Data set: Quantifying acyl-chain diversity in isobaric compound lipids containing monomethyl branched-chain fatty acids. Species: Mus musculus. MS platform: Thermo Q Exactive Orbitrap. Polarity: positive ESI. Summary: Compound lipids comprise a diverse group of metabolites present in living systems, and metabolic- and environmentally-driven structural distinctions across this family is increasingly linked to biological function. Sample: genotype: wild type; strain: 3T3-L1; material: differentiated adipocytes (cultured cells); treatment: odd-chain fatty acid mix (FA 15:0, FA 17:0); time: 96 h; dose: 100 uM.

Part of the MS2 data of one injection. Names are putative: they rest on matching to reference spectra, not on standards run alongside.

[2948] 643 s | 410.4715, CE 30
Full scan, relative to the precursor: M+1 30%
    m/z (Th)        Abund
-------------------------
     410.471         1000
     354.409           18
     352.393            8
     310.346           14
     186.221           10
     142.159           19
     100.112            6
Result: The ion is C28H60N+. Likely class: Organonitrogen compounds. Estimated probability 1.00.
Peaks:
100.112: C6H14N+
142.159: C9H20N+
186.221: C12H28N+
310.346: C21H44N+
352.393: C24H50N+ loss of C4H10
354.409: C24H52N+ loss of C4H8
410.471: C28H60N+ precursor

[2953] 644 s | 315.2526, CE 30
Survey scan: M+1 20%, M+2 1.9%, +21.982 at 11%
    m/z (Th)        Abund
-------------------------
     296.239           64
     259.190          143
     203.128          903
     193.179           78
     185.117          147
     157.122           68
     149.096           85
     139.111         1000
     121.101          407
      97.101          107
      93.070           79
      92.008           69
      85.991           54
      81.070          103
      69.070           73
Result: C18H34O4, seen as [M+H]+. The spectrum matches Dibutyl sebacate, CCCCOC(=O)CCCCCCCCC(=O)OCCCC (MSI level 2).
Peaks:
69.070: C5H9+
81.070: C6H9+
93.070: C7H9+
97.101: C7H13+
121.101: C9H13+
139.111: C9H15O+
149.096: C10H13O+
157.122: C9H17O2+
185.117: C10H17O3+
203.128: C10H19O4+
259.190: C14H27O4+ loss of C4H8

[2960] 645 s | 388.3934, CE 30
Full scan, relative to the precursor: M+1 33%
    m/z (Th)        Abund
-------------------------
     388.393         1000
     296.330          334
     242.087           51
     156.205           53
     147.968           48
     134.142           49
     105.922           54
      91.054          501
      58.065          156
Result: N-Benzyldimethylstearyl ammonium, CCCCCCCCCCCCCCCCCC[N+](C)(C)Cc1ccccc1 or a close isomer (C27H50N, [M]+). Estimated probability 0.95.
Possible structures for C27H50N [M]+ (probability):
N-Benzyldimethylstearyl ammonium, CCCCCCCCCCCCCCCCCC[N+](C)(C)Cc1ccccc1, p=95%
none of these, p=5%
Peaks:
58.065: C3H8N+
91.054: C7H7+
296.330: C20H42N+ loss of C7H8
388.393: C27H50N+ precursor

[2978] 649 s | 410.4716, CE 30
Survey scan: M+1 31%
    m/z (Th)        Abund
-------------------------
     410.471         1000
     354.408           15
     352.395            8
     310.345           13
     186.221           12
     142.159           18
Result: The ion is C28H60N+. Estimated probability 1.00.
Peaks:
142.159: C9H20N+
186.221: C12H28N+
310.345: C21H44N+
354.408: C24H52N+ loss of C4H8
410.471: C28H60N+ precursor

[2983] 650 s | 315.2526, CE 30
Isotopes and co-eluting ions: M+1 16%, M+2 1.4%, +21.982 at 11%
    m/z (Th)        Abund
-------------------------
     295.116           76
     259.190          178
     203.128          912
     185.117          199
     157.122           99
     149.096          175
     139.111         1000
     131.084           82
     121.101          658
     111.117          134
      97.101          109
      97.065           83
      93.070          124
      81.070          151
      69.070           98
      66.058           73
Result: [M+H]+, C18H34O4, CCCCOC(=O)CCCCCCCCC(=O)OCCCC, Dibutyl sebacate [level 2].
Peaks:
69.070: C5H9+
81.070: C6H9+
93.070: C7H9+
97.065: C6H9O+
97.101: C7H13+
111.117: C8H15+
121.101: C9H13+
131.084: C10H11+
139.111: C9H15O+
149.096: C10H13O+
157.122: C9H17O2+
185.117: C10H17O3+
203.128: C10H19O4+
259.190: C14H27O4+ loss of C4H8

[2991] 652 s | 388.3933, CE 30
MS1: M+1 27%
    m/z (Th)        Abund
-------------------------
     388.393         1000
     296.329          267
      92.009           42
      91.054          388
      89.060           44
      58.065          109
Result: N-Benzyldimethylstearyl ammonium, CCCCCCCCCCCCCCCCCC[N+](C)(C)Cc1ccccc1 or a close isomer (C27H50N, [M]+). Likely class: Benzene and substituted derivatives. Estimated probability 0.97.
Possible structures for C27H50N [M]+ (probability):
N-Benzyldimethylstearyl ammonium, CCCCCCCCCCCCCCCCCC[N+](C)(C)Cc1ccccc1, p=97%
none of these, p=3%
Peaks:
58.065: C3H8N+
91.054: C7H7+
388.393: C27H50N+ precursor

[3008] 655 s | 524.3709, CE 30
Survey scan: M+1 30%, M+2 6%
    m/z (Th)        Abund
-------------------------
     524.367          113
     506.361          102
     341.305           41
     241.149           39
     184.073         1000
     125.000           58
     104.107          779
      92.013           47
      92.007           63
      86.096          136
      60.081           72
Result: LPC 18:0, C26H54NO7P, [M+H]+; lysophosphatidylcholine by its class-specific fragments.
Peaks:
60.081: C3H10N+
86.096: C5H12N+
104.107: C5H14NO+
125.000: C2H6O4P+
184.073: C5H15NO4P+
341.305: C21H41O3+
506.361: C26H53NO6P+ loss of H2O
524.367: C26H55NO7P+ precursor

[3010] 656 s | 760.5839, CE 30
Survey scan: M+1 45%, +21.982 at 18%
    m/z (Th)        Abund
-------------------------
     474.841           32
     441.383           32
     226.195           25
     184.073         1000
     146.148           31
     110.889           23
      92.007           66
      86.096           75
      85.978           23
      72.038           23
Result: Fragments are those of a phosphatidylcholine. Mass fits PC 34:1, C42H82NO8P, as [M+H]+.
Peaks:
86.096: C5H12N+
184.073: C5H15NO4P+

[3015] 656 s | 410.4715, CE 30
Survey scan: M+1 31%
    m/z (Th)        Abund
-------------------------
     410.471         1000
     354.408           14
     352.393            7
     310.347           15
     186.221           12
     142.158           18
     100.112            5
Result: The ion is C28H60N+. Likely class: Organonitrogen compounds. Estimated probability 1.00.
Peaks:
100.112: C6H14N+
142.158: C9H20N+
186.221: C12H28N+
310.347: C21H44N+
352.393: C24H50N+ loss of C4H10
354.408: C24H52N+ loss of C4H8
410.471: C28H60N+ precursor

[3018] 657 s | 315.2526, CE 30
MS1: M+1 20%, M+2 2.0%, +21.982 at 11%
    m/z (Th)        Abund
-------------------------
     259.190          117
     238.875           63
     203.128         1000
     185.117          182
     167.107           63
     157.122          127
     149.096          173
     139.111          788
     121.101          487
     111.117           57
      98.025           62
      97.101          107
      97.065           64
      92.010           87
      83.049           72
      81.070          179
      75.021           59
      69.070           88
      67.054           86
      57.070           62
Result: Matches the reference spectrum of Dibutyl sebacate. Formula C18H34O4, ion [M+H]+, structure CCCCOC(=O)CCCCCCCCC(=O)OCCCC.
Peaks:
57.070: C4H9+
67.054: C5H7+
69.070: C5H9+
81.070: C6H9+
83.049: C5H7O+
97.065: C6H9O+
97.101: C7H13+
111.117: C8H15+
121.101: C9H13+
139.111: C9H15O+
149.096: C10H13O+
157.122: C9H17O2+
185.117: C10H17O3+
203.128: C10H19O4+
259.190: C14H27O4+ loss of C4H8

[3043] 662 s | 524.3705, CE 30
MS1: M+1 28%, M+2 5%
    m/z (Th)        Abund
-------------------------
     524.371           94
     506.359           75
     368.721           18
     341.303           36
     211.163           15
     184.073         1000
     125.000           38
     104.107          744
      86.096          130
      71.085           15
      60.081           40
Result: Fragments are those of a lysophosphatidylcholine. Mass fits LPC 18:0, C26H54NO7P, as [M+H]+.
Peaks:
60.081: C3H10N+
86.096: C5H12N+
104.107: C5H14NO+
184.073: C5H15NO4P+
506.359: C26H53NO6P+ loss of H2O
524.371: C26H55NO7P+ precursor

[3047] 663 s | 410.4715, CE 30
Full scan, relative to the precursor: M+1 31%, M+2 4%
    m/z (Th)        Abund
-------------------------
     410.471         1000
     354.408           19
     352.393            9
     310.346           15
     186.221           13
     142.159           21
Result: The ion is C28H60N+. Estimated probability 1.00.
Peaks:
142.159: C9H20N+
186.221: C12H28N+
310.346: C21H44N+
352.393: C24H50N+ loss of C4H10
354.408: C24H52N+ loss of C4H8
410.471: C28H60N+ precursor

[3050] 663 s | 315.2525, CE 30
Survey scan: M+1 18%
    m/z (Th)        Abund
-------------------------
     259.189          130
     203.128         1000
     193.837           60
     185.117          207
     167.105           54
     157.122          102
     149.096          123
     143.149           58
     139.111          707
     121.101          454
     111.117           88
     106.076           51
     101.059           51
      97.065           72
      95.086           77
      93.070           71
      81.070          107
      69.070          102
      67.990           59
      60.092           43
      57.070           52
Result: Dibutyl sebacate, C18H34O4, [M+H]+, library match (level 2). SMILES CCCCOC(=O)CCCCCCCCC(=O)OCCCC.
Peaks:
57.070: C4H9+
69.070: C5H9+
81.070: C6H9+
93.070: C7H9+
95.086: C7H11+
97.065: C6H9O+
101.059: C5H9O2+
111.117: C8H15+
121.101: C9H13+
139.111: C9H15O+
149.096: C10H13O+
157.122: C9H17O2+
185.117: C10H17O3+
203.128: C10H19O4+
259.189: C14H27O4+ loss of C4H8

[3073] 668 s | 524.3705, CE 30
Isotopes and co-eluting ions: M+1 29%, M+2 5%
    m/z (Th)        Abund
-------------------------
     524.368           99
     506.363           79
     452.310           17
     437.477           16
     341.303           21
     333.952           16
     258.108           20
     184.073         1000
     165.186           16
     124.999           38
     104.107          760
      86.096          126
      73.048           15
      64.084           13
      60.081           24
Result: lysophosphatidylcholine; LPC 18:0; C26H54NO7P; [M+H]+.
Peaks:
86.096: C5H12N+
104.107: C5H14NO+
184.073: C5H15NO4P+
524.368: C26H55NO7P+ precursor

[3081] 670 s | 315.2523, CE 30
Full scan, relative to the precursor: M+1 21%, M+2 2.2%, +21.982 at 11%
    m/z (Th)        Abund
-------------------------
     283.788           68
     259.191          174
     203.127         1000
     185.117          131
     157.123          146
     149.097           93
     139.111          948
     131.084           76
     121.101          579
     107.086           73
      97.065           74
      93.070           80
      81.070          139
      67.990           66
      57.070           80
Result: Dibutyl sebacate, C18H34O4, [M+H]+, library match (level 2). SMILES CCCCOC(=O)CCCCCCCCC(=O)OCCCC.
Peaks:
81.070: C6H9+
93.070: C7H9+
97.065: C6H9O+
107.086: C8H11+
121.101: C9H13+
131.084: C10H11+
139.111: C9H15O+
149.097: C10H13O+
157.123: C9H17O2+
185.117: C10H17O3+
203.127: C10H19O4+
259.191: C14H27O4+ loss of C4H8

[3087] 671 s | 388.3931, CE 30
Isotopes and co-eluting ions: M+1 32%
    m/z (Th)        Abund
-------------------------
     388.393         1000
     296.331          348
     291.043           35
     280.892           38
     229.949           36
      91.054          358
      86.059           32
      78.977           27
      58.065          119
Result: N-Benzyldimethylstearyl ammonium, CCCCCCCCCCCCCCCCCC[N+](C)(C)Cc1ccccc1 or a close isomer (C27H50N, [M]+). Estimated probability 0.95.
Possible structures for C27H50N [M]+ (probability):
N-Benzyldimethylstearyl ammonium, CCCCCCCCCCCCCCCCCC[N+](C)(C)Cc1ccccc1, p=95%
none of these, p=5%
Peaks:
58.065: C3H8N+
91.054: C7H7+
296.331: C20H42N+ loss of C7H8
388.393: C27H50N+ precursor

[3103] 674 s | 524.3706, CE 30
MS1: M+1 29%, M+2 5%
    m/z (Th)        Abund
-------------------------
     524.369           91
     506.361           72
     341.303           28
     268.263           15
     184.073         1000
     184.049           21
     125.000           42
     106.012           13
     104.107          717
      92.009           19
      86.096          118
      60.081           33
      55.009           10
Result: Level 3: LPC 18:0 | C26H54NO7P | [M+H]+.
Peaks:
86.096: C5H12N+
104.107: C5H14NO+
125.000: C2H6O4P+
184.073: C5H15NO4P+
506.361: C26H53NO6P+ loss of H2O
524.369: C26H55NO7P+ precursor

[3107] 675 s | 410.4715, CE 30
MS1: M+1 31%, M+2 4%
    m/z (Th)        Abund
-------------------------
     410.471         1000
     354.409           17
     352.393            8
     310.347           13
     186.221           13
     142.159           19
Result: The ion is C28H60N+. Likely class: Organonitrogen compounds. Estimated probability 1.00.
Peaks:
142.159: C9H20N+
186.221: C12H28N+
310.347: C21H44N+
352.393: C24H50N+ loss of C4H10
354.409: C24H52N+ loss of C4H8
410.471: C28H60N+ precursor

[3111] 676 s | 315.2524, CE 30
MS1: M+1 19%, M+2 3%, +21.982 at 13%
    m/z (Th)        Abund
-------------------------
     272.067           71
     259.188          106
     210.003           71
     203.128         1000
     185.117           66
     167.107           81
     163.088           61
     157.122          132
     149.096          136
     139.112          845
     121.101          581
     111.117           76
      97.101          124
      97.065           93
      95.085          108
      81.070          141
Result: Level 2: Dibutyl sebacate | C18H34O4 | [M+H]+ | CCCCOC(=O)CCCCCCCCC(=O)OCCCC.
Peaks:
81.070: C6H9+
95.085: C7H11+
97.065: C6H9O+
97.101: C7H13+
111.117: C8H15+
121.101: C9H13+
139.112: C9H15O+
149.096: C10H13O+
157.122: C9H17O2+
185.117: C10H17O3+
203.128: C10H19O4+

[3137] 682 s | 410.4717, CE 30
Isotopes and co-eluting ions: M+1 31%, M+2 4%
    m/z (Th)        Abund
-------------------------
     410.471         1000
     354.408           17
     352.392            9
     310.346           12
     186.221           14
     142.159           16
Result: The ion is C28H60N+. Estimated probability 1.00.
Peaks:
142.159: C9H20N+
186.221: C12H28N+
310.346: C21H44N+
352.392: C24H50N+ loss of C4H10
354.408: C24H52N+ loss of C4H8
410.471: C28H60N+ precursor
